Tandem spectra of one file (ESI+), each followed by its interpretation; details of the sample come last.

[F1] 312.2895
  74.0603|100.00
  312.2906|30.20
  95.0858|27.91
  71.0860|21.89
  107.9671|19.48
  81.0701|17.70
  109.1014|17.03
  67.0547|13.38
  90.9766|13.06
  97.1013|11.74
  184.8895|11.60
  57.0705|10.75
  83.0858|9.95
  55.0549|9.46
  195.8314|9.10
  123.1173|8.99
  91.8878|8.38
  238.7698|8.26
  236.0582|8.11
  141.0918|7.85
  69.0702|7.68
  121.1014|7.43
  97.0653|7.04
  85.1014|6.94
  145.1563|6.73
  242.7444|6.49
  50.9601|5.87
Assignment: The ion is C19H38NO2+. Estimated probability 0.99. RT = 6.8 min.
Peak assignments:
55.0549 C4H7+
57.0705 C4H9+
67.0547 C5H7+
69.0702 C5H9+
71.0860 C5H11+
74.0603 C3H8NO+
81.0701 C6H9+
83.0858 C6H11+
85.1014 C6H13+
95.0858 C7H11+
97.0653 C6H9O+
97.1013 C7H13+
109.1014 C8H13+
121.1014 C9H13+
123.1173 C9H15+
141.0918 C8H13O2+
312.2906 C19H38NO2+ (precursor)

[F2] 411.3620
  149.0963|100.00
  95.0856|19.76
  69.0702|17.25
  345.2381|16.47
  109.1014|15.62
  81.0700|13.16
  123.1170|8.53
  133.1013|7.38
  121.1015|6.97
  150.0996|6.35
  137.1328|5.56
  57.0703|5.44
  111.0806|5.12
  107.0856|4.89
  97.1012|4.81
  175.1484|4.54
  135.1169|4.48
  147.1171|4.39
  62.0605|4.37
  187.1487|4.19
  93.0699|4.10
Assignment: The ion is C29H47O+. Estimated probability 0.97. RT = 7.0 min.
Peak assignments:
57.0703 C4H9+
69.0702 C5H9+
81.0700 C6H9+
93.0699 C7H9+
95.0856 C7H11+
97.1012 C7H13+
107.0856 C8H11+
109.1014 C8H13+
111.0806 C7H11O+
121.1015 C9H13+
123.1170 C9H15+
133.1013 C10H13+
135.1169 C10H15+
137.1328 C10H17+
147.1171 C11H15+
149.0963 C10H13O+
175.1484 C13H19+
187.1487 C14H19+

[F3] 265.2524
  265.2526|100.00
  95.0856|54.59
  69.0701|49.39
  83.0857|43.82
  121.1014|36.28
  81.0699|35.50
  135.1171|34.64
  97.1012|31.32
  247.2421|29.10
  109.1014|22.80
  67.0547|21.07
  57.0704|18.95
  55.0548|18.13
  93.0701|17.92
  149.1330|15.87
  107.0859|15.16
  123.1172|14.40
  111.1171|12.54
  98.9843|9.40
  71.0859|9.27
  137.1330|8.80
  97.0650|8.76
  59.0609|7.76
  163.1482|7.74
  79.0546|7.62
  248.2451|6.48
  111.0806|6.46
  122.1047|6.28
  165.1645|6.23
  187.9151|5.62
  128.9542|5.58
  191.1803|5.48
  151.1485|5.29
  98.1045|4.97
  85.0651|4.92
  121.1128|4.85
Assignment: The ion is C18H33O+. Likely class: Fatty Acyls. Estimated probability 1.00. RT = 7.0 min.
Peak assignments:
55.0548 C4H7+
57.0704 C4H9+
67.0547 C5H7+
69.0701 C5H9+
71.0859 C5H11+
79.0546 C6H7+
81.0699 C6H9+
83.0857 C6H11+
85.0651 C5H9O+
93.0701 C7H9+
95.0856 C7H11+
97.0650 C6H9O+
97.1012 C7H13+
107.0859 C8H11+
109.1014 C8H13+
111.0806 C7H11O+
111.1171 C8H15+
121.1014 C9H13+
123.1172 C9H15+
135.1171 C10H15+
137.1330 C10H17+
149.1330 C11H17+
151.1485 C11H19+
163.1482 C12H19+
165.1645 C12H21+
191.1803 C14H23+
247.2421 C18H31+
265.2526 C18H33O+ (precursor)

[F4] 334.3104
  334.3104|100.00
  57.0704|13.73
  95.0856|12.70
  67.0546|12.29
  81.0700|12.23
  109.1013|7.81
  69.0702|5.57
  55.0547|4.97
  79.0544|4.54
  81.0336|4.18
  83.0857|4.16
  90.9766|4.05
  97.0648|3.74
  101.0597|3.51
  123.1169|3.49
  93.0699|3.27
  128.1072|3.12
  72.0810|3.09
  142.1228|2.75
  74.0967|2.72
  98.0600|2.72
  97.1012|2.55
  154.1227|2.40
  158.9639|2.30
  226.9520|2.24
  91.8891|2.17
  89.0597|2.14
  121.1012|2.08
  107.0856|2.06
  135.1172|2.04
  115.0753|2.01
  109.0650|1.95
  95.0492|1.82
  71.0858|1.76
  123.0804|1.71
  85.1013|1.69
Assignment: The ion is C22H40NO+. Likely class: Fatty Acyls. Estimated probability 1.00. RT = 7.0 min.
Peak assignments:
55.0547 C4H7+
57.0704 C4H9+
67.0546 C5H7+
69.0702 C5H9+
71.0858 C5H11+
72.0810 C4H10N+
74.0967 C4H12N+
79.0544 C6H7+
81.0336 C5H5O+
81.0700 C6H9+
83.0857 C6H11+
85.1013 C6H13+
93.0699 C7H9+
95.0492 C6H7O+
95.0856 C7H11+
97.0648 C6H9O+
97.1012 C7H13+
98.0600 C5H8NO+
107.0856 C8H11+
109.0650 C7H9O+
109.1013 C8H13+
121.1012 C9H13+
123.0804 C8H11O+
123.1169 C9H15+
128.1072 C7H14NO+
135.1172 C10H15+
142.1228 C8H16NO+
154.1227 C9H16NO+
334.3104 C22H40NO+ (precursor)

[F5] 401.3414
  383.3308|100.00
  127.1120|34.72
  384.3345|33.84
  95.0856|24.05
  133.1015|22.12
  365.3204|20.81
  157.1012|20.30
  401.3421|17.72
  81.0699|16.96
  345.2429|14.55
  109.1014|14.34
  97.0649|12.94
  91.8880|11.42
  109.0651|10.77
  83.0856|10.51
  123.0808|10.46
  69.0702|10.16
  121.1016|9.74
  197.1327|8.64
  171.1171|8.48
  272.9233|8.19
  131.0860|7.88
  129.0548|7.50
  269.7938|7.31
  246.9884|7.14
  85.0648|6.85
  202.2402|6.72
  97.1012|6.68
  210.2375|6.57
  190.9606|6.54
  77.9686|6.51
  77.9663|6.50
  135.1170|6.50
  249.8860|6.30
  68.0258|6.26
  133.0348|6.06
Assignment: Ion C27H45O2+, likely [M+H]+ of C27H44O2; structure open. Likely class: Steroids and steroid derivatives. Estimated probability 1.00. RT = 7.1 min.
Possible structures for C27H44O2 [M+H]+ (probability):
alfacalcidol, C=C1C(=CC=C2CCCC3(C)C2CCC3C(C)CCCC(C)C)CC(O)CC1O, p=30%
C=C1CCC(O)CC1=CC=C1C(O)CCC2(C)C1CCC2C(C)CCCC(C)C, p=13%
CC(C)CCCC(C)C1CCC2C3C=CC4=CC(O)CC(O)C4(C)C3CCC12C, p=5%
cholesta-5,7-dien-3beta,4beta-diol, CC(C)CCCC(C)C1CCC2C3=CC=C4C(O)C(O)CCC4(C)C3CCC21C, p=4%
CC(C)CCCC(C)C1CCC2C3C(O)C=C4CC(O)C=CC4(C)C3CCC12C (in silico), p=3%
none of these, p=45%
Peak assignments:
69.0702 C5H9+
81.0699 C6H9+
83.0856 C6H11+
85.0648 C5H9O+
95.0856 C7H11+
97.0649 C6H9O+
97.1012 C7H13+
109.0651 C7H9O+
109.1014 C8H13+
121.1016 C9H13+
123.0808 C8H11O+
127.1120 C8H15O+
131.0860 C10H11+
133.1015 C10H13+
135.1170 C10H15+
157.1012 C12H13+
171.1171 C13H15+
197.1327 C15H17+
365.3204 C27H41+
383.3308 C27H43O+
401.3421 C27H45O2+ (precursor)

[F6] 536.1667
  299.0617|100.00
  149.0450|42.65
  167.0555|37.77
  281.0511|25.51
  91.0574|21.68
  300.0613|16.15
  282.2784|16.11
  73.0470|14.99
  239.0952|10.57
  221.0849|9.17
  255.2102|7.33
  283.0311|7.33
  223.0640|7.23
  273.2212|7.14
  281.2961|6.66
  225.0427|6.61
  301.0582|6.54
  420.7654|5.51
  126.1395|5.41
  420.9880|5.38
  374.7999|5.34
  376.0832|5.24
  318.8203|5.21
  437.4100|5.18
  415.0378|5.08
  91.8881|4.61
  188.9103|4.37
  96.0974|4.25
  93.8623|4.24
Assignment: Unknown. RT = 7.2 min

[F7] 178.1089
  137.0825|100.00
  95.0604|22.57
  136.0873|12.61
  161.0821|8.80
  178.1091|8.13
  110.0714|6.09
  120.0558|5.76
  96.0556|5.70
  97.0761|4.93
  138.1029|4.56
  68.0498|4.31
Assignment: The ion is C8H12N5+. Estimated probability 1.00. RT = 7.3 min.
Peak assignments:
68.0498 C4H6N+
95.0604 C5H7N2+
96.0556 C4H6N3+
97.0761 C5H9N2+
110.0714 C5H8N3+
120.0558 C6H6N3+
136.0873 C7H10N3+
137.0825 C6H9N4+
138.1029 C7H12N3+
161.0821 C8H9N4+
178.1091 C8H12N5+ (precursor)

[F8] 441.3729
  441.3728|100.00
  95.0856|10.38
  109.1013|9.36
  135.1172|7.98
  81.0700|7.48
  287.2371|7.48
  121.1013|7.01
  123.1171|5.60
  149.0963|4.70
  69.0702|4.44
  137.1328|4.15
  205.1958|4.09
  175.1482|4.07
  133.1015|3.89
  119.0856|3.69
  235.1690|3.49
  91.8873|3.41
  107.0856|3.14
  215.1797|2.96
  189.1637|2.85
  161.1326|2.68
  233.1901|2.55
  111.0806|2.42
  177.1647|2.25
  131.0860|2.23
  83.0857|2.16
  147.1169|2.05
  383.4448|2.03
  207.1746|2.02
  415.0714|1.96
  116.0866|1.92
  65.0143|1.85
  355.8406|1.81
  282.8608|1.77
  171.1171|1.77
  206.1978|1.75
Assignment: Level 3: C30H48O2 | [M+H]+ | 11-oxo-alpha-amyrin or isomer | CC1CCC2(C)CCC3(C)C(=CC(=O)C4C5(C)CCC(O)C(C)(C)C5CCC43C)C2C1C. (Lipids and lipid-like molecules > Prenol lipids). RT = 7.4 min.
Peak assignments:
69.0702 C5H9+
81.0700 C6H9+
83.0857 C6H11+
95.0856 C7H11+
107.0856 C8H11+
109.1013 C8H13+
119.0856 C9H11+
121.1013 C9H13+
123.1171 C9H15+
133.1015 C10H13+
135.1172 C10H15+
137.1328 C10H17+
147.1169 C11H15+
149.0963 C10H13O+
161.1326 C12H17+
175.1482 C13H19+
177.1647 C13H21+
189.1637 C14H21+
215.1797 C16H23+
233.1901 C16H25O+
235.1690 C15H23O2+
287.2371 C20H31O+
441.3728 C30H49O2+ (precursor)

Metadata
Source: Homo sapiens
Instrument: Q Exactive
Study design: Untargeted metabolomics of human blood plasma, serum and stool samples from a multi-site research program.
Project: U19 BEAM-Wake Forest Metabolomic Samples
